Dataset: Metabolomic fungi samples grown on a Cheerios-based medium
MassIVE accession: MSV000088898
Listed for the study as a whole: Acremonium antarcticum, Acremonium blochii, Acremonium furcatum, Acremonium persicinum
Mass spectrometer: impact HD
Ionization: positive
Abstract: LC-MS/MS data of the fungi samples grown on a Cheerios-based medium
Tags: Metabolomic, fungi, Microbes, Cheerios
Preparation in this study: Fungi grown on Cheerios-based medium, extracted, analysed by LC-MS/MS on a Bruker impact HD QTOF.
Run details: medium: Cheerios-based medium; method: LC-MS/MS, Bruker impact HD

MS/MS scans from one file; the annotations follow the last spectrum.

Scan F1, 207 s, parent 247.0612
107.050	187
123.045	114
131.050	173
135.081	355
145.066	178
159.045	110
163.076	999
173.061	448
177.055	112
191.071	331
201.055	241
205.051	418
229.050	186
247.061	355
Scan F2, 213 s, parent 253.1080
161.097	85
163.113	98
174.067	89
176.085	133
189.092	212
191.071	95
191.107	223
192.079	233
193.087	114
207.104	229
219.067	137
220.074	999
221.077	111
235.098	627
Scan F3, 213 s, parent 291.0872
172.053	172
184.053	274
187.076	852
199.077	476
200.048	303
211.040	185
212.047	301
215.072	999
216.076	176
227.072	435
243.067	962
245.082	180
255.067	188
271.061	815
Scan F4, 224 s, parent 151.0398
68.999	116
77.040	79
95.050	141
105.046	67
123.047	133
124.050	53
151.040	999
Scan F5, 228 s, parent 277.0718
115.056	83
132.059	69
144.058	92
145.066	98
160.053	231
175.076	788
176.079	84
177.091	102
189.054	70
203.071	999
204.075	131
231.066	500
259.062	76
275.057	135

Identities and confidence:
F1 (247.0612): Composition C13H11O5+; not identified further.
Peak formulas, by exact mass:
247.061: C13H11O5+ precursor
229.050: C13H9O4+ loss of H2O
205.051: C11H9O4+ loss of C2H2O
201.055: C12H9O3+ loss of CH2O2
191.071: C11H11O3+ loss of C2O2
177.055: C10H9O3+ loss of C3H2O2
173.061: C11H9O2+ loss of C2H2O3
163.076: C10H11O2+ loss of C3O3
159.045: C10H7O2+ loss of C3H4O3
145.066: C10H9O+ loss of C3H2O4
131.050: C9H7O+ loss of C4H4O4
107.050: C7H7O+ loss of C6H4O4
F2 (253.1080): Likely formula C13H16O5 ([M+H]+, ion C13H17O5+). (p = 0.96).
Peak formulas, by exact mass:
235.098: C13H15O4+ loss of H2O
219.067: C12H11O4+ loss of CH6O
207.104: C12H15O3+ loss of CH2O2
193.087: C11H13O3+ loss of C2H4O2
191.107: C12H15O2+ loss of CH2O3
191.071: C11H11O3+ loss of C2H6O2
189.092: C12H13O2+ loss of CH2O2 + H2O
163.113: C11H15O+ loss of C2H2O4
161.097: C11H13O+ loss of C2H4O4
F3 (291.0872): Likely formula C15H14O6 ([M+H]+, ion C15H15O6+).
Peak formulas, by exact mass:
255.067: C15H11O4+ loss of 2 H2O
245.082: C14H13O4+ loss of CH2O2
243.067: C14H11O4+ loss of CH4O2
227.072: C14H11O3+ loss of CH2O2 + H2O
215.072: C13H11O3+ loss of C2H4O3
211.040: C13H7O3+ loss of C2H8O3
199.077: C13H11O2+ loss of C2H4O4
187.076: C12H11O2+ loss of C3H4O4
F4 (151.0398): Composition C8H7O3+; not identified further. (p = 0.98).
Peak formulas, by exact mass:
151.040: C8H7O3+ precursor
95.050: C6H7O+ loss of C2O2
77.040: C6H5+ loss of C2H2O3
68.999: C3HO2+ loss of C5H6O
F5 (277.0718): Likely formula C14H12O6 ([M+H]+, ion C14H13O6+). (p = 0.92).
Candidates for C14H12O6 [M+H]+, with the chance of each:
Talaroflavone, COc1cc(O)c2c(c1)C1(OC2=O)C(C)=CC(=O)C1O: 0.11
none of these: 0.89
Peak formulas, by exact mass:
259.062: C14H11O5+ loss of H2O
231.066: C13H11O4+ loss of CH2O2
203.071: C12H11O3+ loss of C2H2O3
189.054: C11H9O3+ loss of C3H4O3
177.091: C11H13O2+ loss of C3O4
175.076: C11H11O2+ loss of C3H2O4
145.066: C10H9O+ loss of C4H4O5
115.056: C9H7+ loss of C5H6O6
